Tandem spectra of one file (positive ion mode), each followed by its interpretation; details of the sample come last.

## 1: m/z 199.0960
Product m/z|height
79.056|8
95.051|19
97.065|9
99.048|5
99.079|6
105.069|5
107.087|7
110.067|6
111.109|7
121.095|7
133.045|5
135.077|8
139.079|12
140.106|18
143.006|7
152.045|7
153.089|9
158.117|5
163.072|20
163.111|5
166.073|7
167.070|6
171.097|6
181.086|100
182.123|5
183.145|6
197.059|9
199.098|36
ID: Composition C10H15O4+; not identified further. Observed at 1.8 min.
Peak formulas, by exact mass: 97.065 C6H9O+; 99.079 C6H11O+; 167.070 C9H11O3+ loss of CH4O; 181.086 C10H13O3+ loss of H2O; 199.098 precursor

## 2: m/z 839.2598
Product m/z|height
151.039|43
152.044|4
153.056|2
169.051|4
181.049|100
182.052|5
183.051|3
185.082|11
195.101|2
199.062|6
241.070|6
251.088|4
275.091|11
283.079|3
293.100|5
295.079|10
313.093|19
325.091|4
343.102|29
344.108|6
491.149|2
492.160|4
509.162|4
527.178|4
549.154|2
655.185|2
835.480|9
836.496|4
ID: Likely formula C38H46O21 ([M+H]+, ion C38H47O21+). Likely class: Tannins. Observed at 3.1 min.
Peak formulas, by exact mass: 151.039 C8H7O3+; 181.049 C9H9O4+; 241.070 C11H13O6+; 275.091 C15H15O5+; 295.079 C14H15O7+; 343.102 C15H19O9+; 509.162 C24H29O12+

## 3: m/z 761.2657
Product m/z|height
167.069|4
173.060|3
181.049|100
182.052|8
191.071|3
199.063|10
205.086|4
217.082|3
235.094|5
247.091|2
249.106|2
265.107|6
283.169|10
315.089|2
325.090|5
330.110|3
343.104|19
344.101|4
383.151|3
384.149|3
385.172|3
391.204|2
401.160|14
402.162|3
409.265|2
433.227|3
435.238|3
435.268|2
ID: Likely formula C37H44O17 ([M+H]+, ion C37H45O17+). Likely class: Lignan glycosides. Observed at 3.4 min.
Structure candidates for C37H44O17 [M+H]+, most likely first: 0.21 COc1cc(C(=O)OCC2OC(Oc3c(OC)cc(C4OCC5C(c6cc(OC)c(O)c(OC)c6)OCC45)cc3OC)C(O)C(O)C2O)cc(OC)c1O (in silico); 0.79 other
Peak formulas, by exact mass: 181.049 C9H9O4+; 205.086 C12H13O3+; 265.107 C14H17O5+; 283.169 C19H23O2+; 325.090 C15H17O8+; 401.160 C22H25O7+

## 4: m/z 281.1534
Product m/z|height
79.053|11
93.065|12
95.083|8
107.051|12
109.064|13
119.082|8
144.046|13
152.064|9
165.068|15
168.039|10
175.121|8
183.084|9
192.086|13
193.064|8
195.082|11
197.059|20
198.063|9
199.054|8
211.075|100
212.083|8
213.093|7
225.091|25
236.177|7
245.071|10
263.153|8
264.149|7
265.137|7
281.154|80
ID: Composition C19H21O2+; not identified further. Observed at 3.5 min.
Structure candidates for C19H20O2 [M+H]+, most likely first: 0.47 4-O-Methylhonokiol, C=CCc1ccc(O)c(-c2ccc(OC)c(CC=C)c2)c1; 0.07 [1,1'-Biphenyl]-4-ol, 2'-methoxy-3,5'-di-2-propenyl-, C=CCc1ccc(OC)c(-c2ccc(O)c(CC=C)c2)c1; 0.05 4-(2-methoxy-3-prop-2-enylphenyl)-2-prop-2-enylphenol, C=CCc1cc(-c2cccc(CC=C)c2OC)ccc1O; 0.04 2-(3-methoxy-4-prop-2-enylphenyl)-4-prop-2-enylphenol, C=CCc1ccc(O)c(-c2ccc(CC=C)c(OC)c2)c1; 0.37 other
Peak formulas, by exact mass: 109.064 C7H9O+; 193.064 C14H9O+ loss of C5H12O; 197.059 C13H9O2+ loss of C6H12; 211.075 C14H11O2+ loss of C5H10; 225.091 C15H13O2+ loss of C4H8; 281.154 precursor

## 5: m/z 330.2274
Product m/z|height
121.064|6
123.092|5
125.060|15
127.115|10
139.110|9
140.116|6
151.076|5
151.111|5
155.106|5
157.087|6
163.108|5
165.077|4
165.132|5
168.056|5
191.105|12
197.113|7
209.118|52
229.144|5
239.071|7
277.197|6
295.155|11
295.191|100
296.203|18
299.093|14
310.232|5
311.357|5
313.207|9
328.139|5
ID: Composition C17H32NO5+; not identified further. Observed at 3.7 min.
Peak formulas, by exact mass: 121.064 C8H9O+; 125.060 C7H9O2+; 151.076 C9H11O2+; 151.111 C10H15O+; 155.106 C9H15O2+; 295.191 C17H27O4+ loss of H2O + NH3
